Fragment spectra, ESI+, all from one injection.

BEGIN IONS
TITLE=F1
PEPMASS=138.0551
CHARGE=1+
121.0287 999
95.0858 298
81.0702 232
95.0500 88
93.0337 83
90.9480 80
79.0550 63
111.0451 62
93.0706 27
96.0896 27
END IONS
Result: Ion formula C7H8NO2+; adduct and structure open. Observed at 13.4 min.
Fragment ions: 79.0550 C6H7+ loss of CHNO2; 93.0337 C6H5O+ loss of CH3NO; 95.0500 C6H7O+ loss of HNCO; 111.0451 C6H7O2+ loss of HCN; 121.0287 C7H5O2+ loss of NH3

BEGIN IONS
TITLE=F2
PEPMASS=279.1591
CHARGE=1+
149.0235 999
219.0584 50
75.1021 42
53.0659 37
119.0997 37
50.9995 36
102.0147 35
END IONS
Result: Likely formula C16H22O4 ([M+H]+, ion C16H23O4+). Observed at 13.6 min.
Chance of each structure for C16H22O4 [M+H]+: Diisobutyl phthalate, CC(C)COC(=O)c1ccccc1C(=O)OCC(C)C (0.30); Dibutyl phthalate, CCCCOC(=O)c1ccccc1C(=O)OCCCC (0.07); Octyl hydrogen phthalate, CCCCCCCCOC(=O)c1ccccc1C(=O)O (0.06); MEHP, CCCCC(CC)COC(=O)c1ccccc1C(=O)O (0.04); not listed (0.53)
Fragment ions: 149.0235 C8H5O3+ loss of C8H18O

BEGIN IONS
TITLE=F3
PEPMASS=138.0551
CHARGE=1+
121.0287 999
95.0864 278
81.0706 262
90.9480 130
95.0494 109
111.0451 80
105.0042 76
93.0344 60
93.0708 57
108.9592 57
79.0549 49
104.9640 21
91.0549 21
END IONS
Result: Ion formula C7H8NO2+; adduct and structure open. Observed at 13.6 min.
Fragment ions: 79.0549 C6H7+ loss of CHNO2; 93.0344 C6H5O+ loss of CH3NO; 95.0494 C6H7O+ loss of HNCO; 111.0451 C6H7O2+ loss of HCN; 121.0287 C7H5O2+ loss of NH3

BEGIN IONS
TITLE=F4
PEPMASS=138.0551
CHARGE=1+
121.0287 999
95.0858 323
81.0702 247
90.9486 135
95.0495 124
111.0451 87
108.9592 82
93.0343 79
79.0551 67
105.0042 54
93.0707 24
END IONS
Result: Ion formula C7H8NO2+; adduct and structure open. Observed at 13.5 min.
Fragment ions: 79.0551 C6H7+ loss of CHNO2; 93.0343 C6H5O+ loss of CH3NO; 95.0495 C6H7O+ loss of HNCO; 111.0451 C6H7O2+ loss of HCN; 121.0287 C7H5O2+ loss of NH3

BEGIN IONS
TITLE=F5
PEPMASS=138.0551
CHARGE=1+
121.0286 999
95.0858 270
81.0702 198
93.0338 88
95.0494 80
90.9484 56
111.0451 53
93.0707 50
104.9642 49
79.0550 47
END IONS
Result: Ion formula C7H8NO2+; adduct and structure open. Observed at 13.5 min.
Fragment ions: 79.0550 C6H7+ loss of CHNO2; 93.0338 C6H5O+ loss of CH3NO; 95.0494 C6H7O+ loss of HNCO; 111.0451 C6H7O2+ loss of HCN; 121.0286 C7H5O2+ loss of NH3

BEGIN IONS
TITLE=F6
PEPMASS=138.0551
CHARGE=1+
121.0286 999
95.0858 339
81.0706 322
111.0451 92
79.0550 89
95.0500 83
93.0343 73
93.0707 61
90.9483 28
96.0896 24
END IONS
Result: Ion formula C7H8NO2+; adduct and structure open. Observed at 14.0 min.
Fragment ions: 79.0550 C6H7+ loss of CHNO2; 93.0343 C6H5O+ loss of CH3NO; 95.0500 C6H7O+ loss of HNCO; 111.0451 C6H7O2+ loss of HCN; 121.0286 C7H5O2+ loss of NH3

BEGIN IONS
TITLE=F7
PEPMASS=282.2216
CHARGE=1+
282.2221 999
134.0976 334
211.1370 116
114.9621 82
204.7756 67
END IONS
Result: Likely formula C20H27N ([M+H]+, ion C20H28N+). Observed at 12.9 min.
Fragment ions: 134.0976 C9H12N+ loss of C11H16; 211.1370 C15H17N+•; 282.2221 C20H28N+ (precursor)

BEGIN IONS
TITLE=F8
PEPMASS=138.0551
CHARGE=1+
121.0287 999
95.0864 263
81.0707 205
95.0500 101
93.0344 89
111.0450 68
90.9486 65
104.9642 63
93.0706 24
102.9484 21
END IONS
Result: Ion formula C7H8NO2+; adduct and structure open. Observed at 13.1 min.
Fragment ions: 93.0344 C6H5O+ loss of CH3NO; 95.0500 C6H7O+ loss of HNCO; 111.0450 C6H7O2+ loss of HCN; 121.0287 C7H5O2+ loss of NH3

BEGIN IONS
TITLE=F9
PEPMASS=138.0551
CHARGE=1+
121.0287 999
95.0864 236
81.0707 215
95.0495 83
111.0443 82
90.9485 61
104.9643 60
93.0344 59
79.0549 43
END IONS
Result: Ion formula C7H8NO2+; adduct and structure open. Observed at 13.1 min.
Fragment ions: 79.0549 C6H7+ loss of CHNO2; 93.0344 C6H5O+ loss of CH3NO; 95.0495 C6H7O+ loss of HNCO; 111.0443 C6H7O2+ loss of HCN; 121.0287 C7H5O2+ loss of NH3

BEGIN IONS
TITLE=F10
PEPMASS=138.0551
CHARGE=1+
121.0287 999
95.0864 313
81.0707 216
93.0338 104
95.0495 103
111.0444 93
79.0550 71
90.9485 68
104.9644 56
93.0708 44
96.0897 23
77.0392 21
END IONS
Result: Ion formula C7H8NO2+; adduct and structure open. Observed at 13.3 min.
Fragment ions: 79.0550 C6H7+ loss of CHNO2; 93.0338 C6H5O+ loss of CH3NO; 95.0495 C6H7O+ loss of HNCO; 111.0444 C6H7O2+ loss of HCN; 121.0287 C7H5O2+ loss of NH3

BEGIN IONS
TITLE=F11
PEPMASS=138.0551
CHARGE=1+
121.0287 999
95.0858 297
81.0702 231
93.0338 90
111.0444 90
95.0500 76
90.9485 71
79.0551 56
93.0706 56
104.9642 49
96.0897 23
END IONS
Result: Ion formula C7H8NO2+; adduct and structure open. Observed at 13.3 min.
Fragment ions: 79.0551 C6H7+ loss of CHNO2; 93.0338 C6H5O+ loss of CH3NO; 95.0500 C6H7O+ loss of HNCO; 111.0444 C6H7O2+ loss of HCN; 121.0287 C7H5O2+ loss of NH3

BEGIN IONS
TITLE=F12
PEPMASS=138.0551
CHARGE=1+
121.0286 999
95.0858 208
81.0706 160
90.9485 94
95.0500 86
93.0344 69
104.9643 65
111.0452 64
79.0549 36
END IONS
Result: Ion formula C7H8NO2+; adduct and structure open. Observed at 13.0 min.
Fragment ions: 93.0344 C6H5O+ loss of CH3NO; 95.0500 C6H7O+ loss of HNCO; 111.0452 C6H7O2+ loss of HCN; 121.0286 C7H5O2+ loss of NH3

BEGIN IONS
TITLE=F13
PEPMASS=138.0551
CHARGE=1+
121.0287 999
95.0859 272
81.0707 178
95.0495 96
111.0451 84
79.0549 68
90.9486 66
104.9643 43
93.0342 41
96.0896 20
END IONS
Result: Ion formula C7H8NO2+; adduct and structure open. Observed at 13.2 min.
Fragment ions: 79.0549 C6H7+ loss of CHNO2; 93.0342 C6H5O+ loss of CH3NO; 95.0495 C6H7O+ loss of HNCO; 111.0451 C6H7O2+ loss of HCN; 121.0287 C7H5O2+ loss of NH3

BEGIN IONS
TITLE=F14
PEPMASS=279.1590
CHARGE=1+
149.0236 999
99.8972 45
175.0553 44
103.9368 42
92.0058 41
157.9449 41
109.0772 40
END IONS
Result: Likely formula C16H22O4 ([M+H]+, ion C16H23O4+). Observed at 13.8 min.
Chance of each structure for C16H22O4 [M+H]+: Diisobutyl phthalate, CC(C)COC(=O)c1ccccc1C(=O)OCC(C)C (0.30); Dibutyl phthalate, CCCCOC(=O)c1ccccc1C(=O)OCCCC (0.06); Octyl hydrogen phthalate, CCCCCCCCOC(=O)c1ccccc1C(=O)O (0.06); not listed (0.58)
Fragment ions: 149.0236 C8H5O3+ loss of C8H18O

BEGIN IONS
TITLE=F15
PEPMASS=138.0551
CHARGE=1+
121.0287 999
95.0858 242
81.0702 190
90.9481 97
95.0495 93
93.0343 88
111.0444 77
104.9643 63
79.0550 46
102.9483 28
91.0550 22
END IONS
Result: Ion formula C7H8NO2+; adduct and structure open. Observed at 12.9 min.
Fragment ions: 79.0550 C6H7+ loss of CHNO2; 93.0343 C6H5O+ loss of CH3NO; 95.0495 C6H7O+ loss of HNCO; 111.0444 C6H7O2+ loss of HCN; 121.0287 C7H5O2+ loss of NH3

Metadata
Acquired on: Thermo Fusion
Sample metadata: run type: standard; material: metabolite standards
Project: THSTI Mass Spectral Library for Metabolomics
Tags: metabolomics, standards
Accession: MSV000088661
